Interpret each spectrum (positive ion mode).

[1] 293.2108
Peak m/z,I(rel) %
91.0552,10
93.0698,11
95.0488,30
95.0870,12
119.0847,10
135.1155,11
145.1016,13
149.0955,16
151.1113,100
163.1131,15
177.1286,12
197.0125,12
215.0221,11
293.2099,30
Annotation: The ion is C18H29O3+. RT = 374 s.
Peaks: 293.2099 precursor; 177.1286 C12H17O+; 163.1131 C11H15O+; 151.1113 C10H15O+; 149.0955 C10H13O+; 145.1016 C11H13+; 135.1155 C10H15+; 119.0847 C9H11+; 95.0870 C7H11+; 95.0488 C6H7O+; 93.0698 C7H9+; 91.0552 C7H7+

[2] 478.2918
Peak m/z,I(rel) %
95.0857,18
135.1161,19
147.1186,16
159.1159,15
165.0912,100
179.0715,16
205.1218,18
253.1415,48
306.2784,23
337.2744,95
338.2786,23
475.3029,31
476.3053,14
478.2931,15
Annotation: [M+H]+ of LPE 18:2, C23H44NO7P (rule-based lipid annotation). RT = 375 s.
Peaks: 478.2931 precursor; 337.2744 C21H37O3+; 306.2784 C20H36NO+; 253.1415 C14H21O4+; 205.1218 C13H17O2+; 179.0715 C10H11O3+; 165.0912 C10H13O2+; 159.1159 C12H15+; 135.1161 C10H15+; 95.0857 C7H11+

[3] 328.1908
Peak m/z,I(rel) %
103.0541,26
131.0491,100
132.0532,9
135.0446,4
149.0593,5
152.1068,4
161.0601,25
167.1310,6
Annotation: The ion is C20H26NO3+. RT = 375 s.
Peaks: 161.0601 C10H9O2+; 152.1068 C9H14NO+; 149.0593 C9H9O2+; 131.0491 C9H7O+; 103.0541 C8H7+

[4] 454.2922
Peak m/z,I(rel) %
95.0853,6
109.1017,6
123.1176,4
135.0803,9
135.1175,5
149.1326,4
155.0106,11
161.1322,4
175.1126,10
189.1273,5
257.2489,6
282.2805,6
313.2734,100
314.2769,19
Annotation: Fragments are those of a lysophosphatidylethanolamine. Mass fits LPE 16:0, C21H44NO7P, as [M+H]+. The spectrum gives chain length, not branching or attachment site. RT = 380 s.
Peaks: 313.2734 C19H37O3+; 282.2805 C18H36NO+; 257.2489 C16H33O2+; 189.1273 C13H17O+; 175.1126 C12H15O+; 161.1322 C12H17+; 149.1326 C11H17+; 135.1175 C10H15+; 135.0803 C9H11O+; 109.1017 C8H13+; 95.0853 C7H11+

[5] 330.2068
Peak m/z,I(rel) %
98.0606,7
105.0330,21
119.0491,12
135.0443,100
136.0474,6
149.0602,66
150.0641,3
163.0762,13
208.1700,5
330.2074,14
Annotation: The ion is C20H28NO3+. RT = 382 s.
Peaks: 330.2074 precursor; 208.1700 C13H22NO+; 163.0762 C10H11O2+; 149.0602 C9H9O2+; 135.0443 C8H7O2+; 119.0491 C8H7O+; 105.0330 C7H5O+; 98.0606 C5H8NO+

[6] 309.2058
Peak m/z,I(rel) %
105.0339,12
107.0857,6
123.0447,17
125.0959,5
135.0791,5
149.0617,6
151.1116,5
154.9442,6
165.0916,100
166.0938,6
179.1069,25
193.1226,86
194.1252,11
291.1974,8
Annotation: The ion is C18H29O4+. RT = 384 s.
Peaks: 291.1974 C18H27O3+ (loss of H2O); 193.1226 C12H17O2+; 179.1069 C11H15O2+; 165.0916 C10H13O2+; 151.1116 C10H15O+; 135.0791 C9H11O+; 125.0959 C8H13O+; 123.0447 C7H7O2+; 107.0857 C8H11+; 105.0339 C7H5O+

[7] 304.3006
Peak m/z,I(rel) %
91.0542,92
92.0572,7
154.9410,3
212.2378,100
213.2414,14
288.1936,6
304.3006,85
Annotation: Benzododecinium, CCCCCCCCCCCC[N+](C)(C)Cc1ccccc1 or a close isomer (C21H38N, [M]+). Likely class: Benzene and substituted derivatives. RT = 387 s.
Structure candidates for C21H38N [M]+, most likely first: Benzododecinium, CCCCCCCCCCCC[N+](C)(C)Cc1ccccc1, p=95%; not listed, p=5%
Peaks: 304.3006 precursor; 212.2378 C14H30N+ (loss of C7H8); 91.0542 C7H7+

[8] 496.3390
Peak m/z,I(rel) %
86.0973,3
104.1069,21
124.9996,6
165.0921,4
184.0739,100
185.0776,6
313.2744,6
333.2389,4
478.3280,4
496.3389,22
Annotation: [M+H]+ of LPC 16:0, C24H50NO7P (rule-based lipid annotation). Branching and the place of the chain on the backbone are not determined. RT = 389 s.
Peaks: 496.3389 precursor; 313.2744 C19H37O3+; 165.0921 C10H13O2+; 124.9996 C2H6O4P+; 104.1069 C5H14NO+

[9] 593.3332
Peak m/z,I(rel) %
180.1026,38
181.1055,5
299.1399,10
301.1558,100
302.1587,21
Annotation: The ion is C33H45N4O6+. Likely class: Tetrapyrroles and derivatives. RT = 398 s.
Peaks: 180.1026 C10H14NO2+

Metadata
Species: Homo sapiens
Mass spectrometer: impact
Method: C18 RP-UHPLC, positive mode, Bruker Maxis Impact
Material: Urine
Study: SEED - Disease-associated microbial species, for disease diagnosis and preventionof Type I diabetes
